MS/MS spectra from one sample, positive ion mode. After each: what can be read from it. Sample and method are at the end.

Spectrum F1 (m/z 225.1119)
# Low abundance, 0-10%
95.085 [C7H11+] 97.064 [C6H9O+] 99.080 [C6H11O+] 105.034 [C7H5O+] 107.085 [C8H11+] 109.065 [C7H9O+] 109.101 [C8H13+] 111.044 [C6H7O2+] 111.080 [C7H11O+] 113.060 [C6H9O2+] 121.101 [C9H13+] 123.080 [C8H11O+] 125.060 [C7H9O2+] 125.096 [C8H13O+] 135.081 [C9H11O+] 137.096 [C9H13O+] 147.081 [C10H11O+] 149.095 [C10H13O+] 151.076 151.111 [C10H15O+] 153.091 [C9H13O2+] 161.096 [C11H13O+] 161.132 165.055 [C9H9O3+] 165.091 [C10H13O2+] 165.127 167.070 [C9H11O3+] 179.143 183.102 [C10H15O3+] 189.091 [C12H13O2+] 189.128 206.118 207.101 [C12H15O3+] 207.137
# Less abundant, 10-40%
179.107 [C11H15O2+]
# Abundant, 40-100%
225.112 [C12H17O4+ precursor]
Annotation: C12H17O4+; most likely C12H16O4 as [M+H]+. No structure assigned. Estimated probability 0.96. Retention time: 224 s.

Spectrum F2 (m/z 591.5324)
# Low abundance, 0-10%
93.070 [C7H9+] 107.085 [C8H11+] 125.132 [C9H17+] 139.112 [C9H15O+] 151.148 [C11H19+] 153.127 [C10H17O+] 163.148 [C12H19+] 165.164 [C12H21+] 235.242 [C17H31+] 247.242 [C18H31+] 253.252 [C17H33O+]
# Less abundant, 10-40%
97.101 [C7H13+] 111.117 [C8H15+] 121.101 [C9H13+] 123.117 [C9H15+] 135.117 [C10H15+] 137.132 [C10H17+] 149.132 [C11H17+] 265.252 [C18H33O+]
# Abundant, 40-100%
95.085 [C7H11+] 109.101 [C8H13+] 591.534 [C38H71O4+ precursor]
Annotation: C38H71O4+; most likely C38H72O5 as [M+H-H2O]+. No structure assigned. Likely class: Glycerolipids. Estimated probability 0.95. Retention time: 1712 s.

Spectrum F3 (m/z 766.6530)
# Low abundance, 0-10%
236.237 [C16H30N+] 265.272 588.608 [C40H78NO+]
# Less abundant, 10-40%
252.269 [C17H34N+] 282.279 [C18H36NO+]
# Abundant, 40-100%
264.268 [C18H34N+]
Annotation: Ion formula C46H88NO7+; adduct and structure open. Likely class: Sphingolipids. Estimated probability 1.00. Retention time: 1414 s.

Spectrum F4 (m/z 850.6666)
# Low abundance, 0-10%
146.982 666.615
# Less abundant, 10-40%
667.619 [C49H79+] 791.608
# Abundant, 40-100%
184.073 [C5H15NO4P+]
Annotation: [M+H]+ of PC O-42:5, C50H92NO7P. Estimated probability 0.95. Retention time: 1435 s.

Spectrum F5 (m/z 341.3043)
# Low abundance, 0-10%
97.101 [C7H13+] 103.075 [C5H11O2+] 109.101 [C8H13+] 111.117 [C8H15+] 117.091 [C6H13O2+] 121.101 [C9H13+] 123.117 [C9H15+] 125.132 [C9H17+] 135.117 [C10H15+] 137.133 [C10H17+] 139.112 [C9H15O+] 149.132 [C11H17+] 151.147 [C11H19+] 159.137 [C9H19O2+] 173.153 [C10H21O2+] 183.062 187.169 [C11H23O2+] 201.185 [C12H25O2+] 209.078 249.258 [C18H33+] 267.268 [C18H35O+] 324.985
# Less abundant, 10-40%
95.085 [C7H11+] 285.278 [C18H37O2+]
# Abundant, 40-100%
341.305 [C21H41O3+ precursor]
Annotation: Ion formula C21H41O3+; adduct and structure open. Estimated probability 1.00. Retention time: 1508 s.

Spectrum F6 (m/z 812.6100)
# Low abundance, 0-10%
753.588
# Less abundant, 10-40%
185.047 [C11H7NO2+•] 752.602
# Abundant, 40-100%
184.072
Annotation: Level 3: PC 38:3 | C46H86NO8P | [M+H]+. Retention time: 1202 s.

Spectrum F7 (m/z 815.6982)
# Less abundant, 10-40%
797.784
# Abundant, 40-100%
184.075 [C12H10NO+]
Annotation: SM 42:1;O2, C47H95N2O6P, [M+H]+; sphingomyelin by its class-specific fragments. Retention time: 1490 s.

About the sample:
Instrument: LTQ Velos ETD
Run type: pooled QC
Method: LC-MS/MS lipidomics, positive mode
Data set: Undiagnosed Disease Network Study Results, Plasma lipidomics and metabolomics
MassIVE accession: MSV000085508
